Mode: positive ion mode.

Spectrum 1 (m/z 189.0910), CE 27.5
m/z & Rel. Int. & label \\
189.0911 & 100 & C12H13O2+ precursor \\
143.0856 & 35 & C11H11+ loss of CH2O2 \\
128.0622 & 27 & C10H8+• \\
158.0728 & 5 & C11H10O+• \\
105.0703 & 5 & C8H9+ loss of C4H4O2 \\
171.1166 & 4 &  \\
119.0858 & 4 & C9H11+ loss of C3H2O2 \\
145.0647 & 4 & C10H9O+ loss of C2H4O \\
91.0548 & 4 & C7H7+ loss of C5H6O2 \\
141.0701 & 4 & C11H9+ loss of CH4O2 \\
Which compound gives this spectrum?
The ion is C12H13O2+. Estimated probability 1.00.

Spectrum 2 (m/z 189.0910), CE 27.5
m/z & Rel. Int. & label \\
189.0911 & 100 & C12H13O2+ precursor \\
171.0805 & 41 & C12H11O+ loss of H2O \\
161.0962 & 11 & C11H13O+ loss of CO \\
128.0622 & 9 & C10H8+• \\
85.0291 & 9 & C4H5O2+ \\
145.0649 & 9 & C10H9O+ loss of C2H4O \\
159.0806 & 8 & C11H11O+ loss of CH2O \\
107.0495 & 8 & C7H7O+ loss of C5H6O \\
91.0548 & 7 & C7H7+ loss of C5H6O2 \\
131.0856 & 7 & C10H11+ loss of C2H2O2 \\
Best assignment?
The ion is C12H13O2+. Estimated probability 0.99.

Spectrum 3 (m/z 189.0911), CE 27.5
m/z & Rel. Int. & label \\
189.0911 & 100 & C12H13O2+ precursor \\
105.0703 & 34 & C8H9+ loss of C4H4O2 \\
161.0962 & 33 & C11H13O+ loss of CO \\
119.0858 & 31 & C9H11+ loss of C3H2O2 \\
133.1013 & 31 & C10H13+ loss of C2O2 \\
143.0856 & 23 & C11H11+ loss of CH2O2 \\
91.0548 & 23 & C7H7+ loss of C5H6O2 \\
69.0343 & 19 & C4H5O+ \\
147.0805 & 19 & C10H11O+ loss of C2H2O \\
128.0622 & 14 & C10H8+• \\
Identity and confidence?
The ion is C12H13O2+. Estimated probability 1.00.

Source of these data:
Source given for the study: Solidago canadensis
MS platform: Q Exactive
Title: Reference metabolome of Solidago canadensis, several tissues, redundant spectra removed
